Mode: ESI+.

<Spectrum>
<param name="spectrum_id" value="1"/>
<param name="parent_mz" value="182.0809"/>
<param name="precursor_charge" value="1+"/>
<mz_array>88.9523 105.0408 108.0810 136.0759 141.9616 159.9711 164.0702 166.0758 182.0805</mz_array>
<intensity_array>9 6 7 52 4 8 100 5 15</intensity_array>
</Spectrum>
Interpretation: Ion formula C9H12NO3+; adduct and structure open. Estimated probability 1.00. Retention 185 s.
Assigned peaks: 108.0810 C7H10N+; 136.0759 C8H10NO+; 164.0702 C9H10NO2+; 182.0805 C9H12NO3+ precursor

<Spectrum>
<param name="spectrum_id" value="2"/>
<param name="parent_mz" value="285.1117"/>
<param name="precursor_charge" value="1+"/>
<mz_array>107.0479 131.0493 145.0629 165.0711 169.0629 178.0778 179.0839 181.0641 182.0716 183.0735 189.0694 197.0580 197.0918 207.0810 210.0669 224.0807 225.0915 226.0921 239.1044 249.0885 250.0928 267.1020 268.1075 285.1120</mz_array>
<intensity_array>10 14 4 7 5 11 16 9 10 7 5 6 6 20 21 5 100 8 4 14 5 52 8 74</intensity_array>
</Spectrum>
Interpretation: Ion formula C17H17O4+; adduct and structure open. Estimated probability 1.00. Retention 192 s.
Assigned peaks: 107.0479 C7H7O+; 131.0493 C9H7O+; 178.0778 C14H10+•; 179.0839 C14H11+; 181.0641 C13H9O+; 182.0716 C13H10O+•; 189.0694 C15H9+; 197.0580 C13H9O2+; 207.0810 C15H11O+; 210.0669 C14H10O2+•; 225.0915 C15H13O2+; 239.1044 C16H15O2+; 267.1020 C17H15O3+; 285.1120 C17H17O4+ precursor

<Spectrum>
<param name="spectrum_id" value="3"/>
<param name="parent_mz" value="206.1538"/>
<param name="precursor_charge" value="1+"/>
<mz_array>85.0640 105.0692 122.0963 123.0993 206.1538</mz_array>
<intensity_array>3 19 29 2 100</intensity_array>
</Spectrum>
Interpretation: Likely formula C13H19NO ([M+H]+, ion C13H20NO+). Likely class: Fatty Acyls. Estimated probability 0.99. Retention 255 s.
Assigned peaks: 85.0640 C5H9O+; 105.0692 C8H9+; 122.0963 C8H12N+; 206.1538 C13H20NO+ precursor
Possible structures for C13H19NO [M+H]+ (probability): N-(2-phenylethyl)pentanamide, CCCCC(=O)NCCc1ccccc1 (19%); 3-methyl-n-(2-phenylethyl)butanamide, CC(C)CC(=O)NCCc1ccccc1 (19%); 2-Methylbutyric acid 2-phenylethylamide, CCC(C)C(=O)NCCc1ccccc1 (3%); none of these (59%)

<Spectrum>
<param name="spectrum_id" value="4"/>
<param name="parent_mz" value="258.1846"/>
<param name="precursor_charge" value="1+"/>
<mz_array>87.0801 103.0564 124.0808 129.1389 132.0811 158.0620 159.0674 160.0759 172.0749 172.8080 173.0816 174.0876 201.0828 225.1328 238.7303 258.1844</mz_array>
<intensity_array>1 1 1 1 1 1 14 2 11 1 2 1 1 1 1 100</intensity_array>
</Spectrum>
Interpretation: Likely formula C17H23NO ([M+H]+, ion C17H24NO+). Likely class: Quinolines and derivatives. Estimated probability 0.95. Retention 299 s.
Assigned peaks: 87.0801 C5H11O+; 132.0811 C9H10N+; 159.0674 C10H9NO+•; 160.0759 C10H10NO+; 172.0749 C11H10NO+; 258.1844 C17H24NO+ precursor
Possible structures for C17H23NO [M+H]+ (probability): 2-n-octyl-4-hydroxyquinoline, CCCCCCCCc1cc(=O)c2ccccc2[nH]1 (48%); 2-(6-methylheptyl)-1H-quinolin-4-one, CC(C)CCCCCc1cc(=O)c2ccccc2[nH]1 (3%); none of these (49%)

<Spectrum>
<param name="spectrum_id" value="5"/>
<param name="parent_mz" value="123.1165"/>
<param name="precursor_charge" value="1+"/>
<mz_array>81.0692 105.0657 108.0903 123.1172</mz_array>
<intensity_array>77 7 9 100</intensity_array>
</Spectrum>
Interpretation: Ion formula C9H15+; adduct and structure open. Estimated probability 0.99. Retention 302 s.
Assigned peaks: 81.0692 C6H9+; 123.1172 C9H15+ precursor

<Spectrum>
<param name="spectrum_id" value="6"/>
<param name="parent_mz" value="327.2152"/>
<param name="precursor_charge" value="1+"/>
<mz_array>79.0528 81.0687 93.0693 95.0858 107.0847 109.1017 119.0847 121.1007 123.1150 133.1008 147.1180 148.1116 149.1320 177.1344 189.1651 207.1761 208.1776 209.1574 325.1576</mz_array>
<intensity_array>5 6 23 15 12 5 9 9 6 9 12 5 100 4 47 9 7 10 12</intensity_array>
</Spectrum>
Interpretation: Likely formula C18H30O5 ([M+H]+, ion C18H31O5+). Estimated probability 0.94. Retention 314 s.
Assigned peaks: 81.0687 C6H9+; 93.0693 C7H9+; 95.0858 C7H11+; 107.0847 C8H11+; 109.1017 C8H13+; 119.0847 C9H11+; 121.1007 C9H13+; 133.1008 C10H13+; 149.1320 C11H17+

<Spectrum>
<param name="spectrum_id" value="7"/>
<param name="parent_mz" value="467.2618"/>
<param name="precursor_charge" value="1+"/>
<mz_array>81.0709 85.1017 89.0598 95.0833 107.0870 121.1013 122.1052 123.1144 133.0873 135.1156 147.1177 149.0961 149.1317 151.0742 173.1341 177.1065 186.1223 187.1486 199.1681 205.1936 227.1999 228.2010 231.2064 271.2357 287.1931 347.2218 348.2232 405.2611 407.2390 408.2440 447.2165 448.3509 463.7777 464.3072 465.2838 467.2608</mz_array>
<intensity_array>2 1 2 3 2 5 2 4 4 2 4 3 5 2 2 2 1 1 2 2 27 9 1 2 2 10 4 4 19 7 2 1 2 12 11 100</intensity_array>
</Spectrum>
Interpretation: Likely formula C23H40O8 ([M+Na]+, ion C23H40NaO8+). Estimated probability 0.92. Retention 382 s.
Assigned peaks: 85.1017 C6H13+; 89.0598 C4H9O2+; 121.1013 C9H13+; 135.1156 C10H15+; 149.0961 C10H13O+; 149.1317 C11H17+; 151.0742 C9H11O2+; 187.1486 C14H19+; 199.1681 C12H23O2+; 205.1936 C15H25+; 227.1999 C14H27O2+; 347.2218 C21H31O4+; 405.2611 C22H38NaO5+; 407.2390 C21H36NaO6+; 467.2608 C23H40NaO8+ precursor

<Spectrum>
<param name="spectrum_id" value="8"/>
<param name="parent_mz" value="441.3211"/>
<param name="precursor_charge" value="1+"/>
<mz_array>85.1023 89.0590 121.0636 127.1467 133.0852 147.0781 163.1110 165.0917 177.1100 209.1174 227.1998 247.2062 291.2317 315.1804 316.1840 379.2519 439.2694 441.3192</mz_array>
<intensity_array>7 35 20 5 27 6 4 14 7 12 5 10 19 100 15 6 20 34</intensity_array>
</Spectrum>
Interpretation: Likely formula C25H44O6 ([M+H]+, ion C25H45O6+). Estimated probability 0.92. Retention 387 s.
Assigned peaks: 121.0636 C8H9O+; 127.1467 C9H19+; 163.1110 C11H15O+; 209.1174 C12H17O3+; 227.1998 C14H27O2+; 247.2062 C17H27O+; 291.2317 C19H31O2+; 315.1804 C16H27O6+; 441.3192 C25H45O6+ precursor
Possible structures for C25H44O6 [M+H]+ (probability): CCCCCCC(C)(C)c1ccc(OCCOCCOCCOCCOCCO)cc1 (30%); CCCCCCCCCc1ccc(OCCOCCOCCOCCOCCO)cc1 (30%); none of these (40%)

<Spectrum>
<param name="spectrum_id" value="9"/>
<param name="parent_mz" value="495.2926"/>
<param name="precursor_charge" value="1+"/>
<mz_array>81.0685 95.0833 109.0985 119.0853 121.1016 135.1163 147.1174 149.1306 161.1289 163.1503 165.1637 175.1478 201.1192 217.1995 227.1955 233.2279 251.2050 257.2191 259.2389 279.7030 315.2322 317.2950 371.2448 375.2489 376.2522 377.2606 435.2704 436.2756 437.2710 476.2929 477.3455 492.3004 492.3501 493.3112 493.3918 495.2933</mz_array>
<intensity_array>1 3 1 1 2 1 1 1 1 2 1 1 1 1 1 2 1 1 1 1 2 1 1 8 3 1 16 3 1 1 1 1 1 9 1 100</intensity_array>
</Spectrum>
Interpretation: Likely formula C25H44O8 ([M+Na]+, ion C25H44NaO8+). Likely class: Carboxylic acids and derivatives. Estimated probability 0.92. Retention 401 s.
Assigned peaks: 119.0853 C9H11+; 121.1016 C9H13+; 135.1163 C10H15+; 165.1637 C12H21+; 175.1478 C13H19+; 375.2489 C21H36NaO4+; 435.2704 C23H40NaO6+; 495.2933 C25H44NaO8+ precursor

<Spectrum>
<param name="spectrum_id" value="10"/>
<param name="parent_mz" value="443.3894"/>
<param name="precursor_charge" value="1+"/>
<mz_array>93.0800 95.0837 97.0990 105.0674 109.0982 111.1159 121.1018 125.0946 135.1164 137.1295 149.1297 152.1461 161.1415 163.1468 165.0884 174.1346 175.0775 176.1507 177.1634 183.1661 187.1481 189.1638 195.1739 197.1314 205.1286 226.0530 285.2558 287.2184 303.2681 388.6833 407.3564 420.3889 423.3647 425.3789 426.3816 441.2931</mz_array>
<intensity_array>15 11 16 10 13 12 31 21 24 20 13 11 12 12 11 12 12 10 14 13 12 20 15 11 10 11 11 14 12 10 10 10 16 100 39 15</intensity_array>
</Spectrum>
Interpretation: Ion formula C30H51O2+; adduct and structure open. Likely class: Prenol lipids. Estimated probability 0.93. Retention 499 s.
Assigned peaks: 111.1159 C8H15+; 121.1018 C9H13+; 135.1164 C10H15+; 163.1468 C12H19+; 177.1634 C13H21+; 187.1481 C14H19+; 189.1638 C14H21+; 195.1739 C13H23O+; 197.1314 C15H17+; 285.2558 C21H33+; 303.2681 C21H35O+; 425.3789 C30H49O+

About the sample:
Organism or sample type: Homo sapiens
Acquired on: maXis impact HD
Sample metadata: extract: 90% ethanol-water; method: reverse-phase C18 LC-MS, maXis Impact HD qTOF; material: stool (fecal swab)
Data set: American Gut Phase 1 - Metabolomics
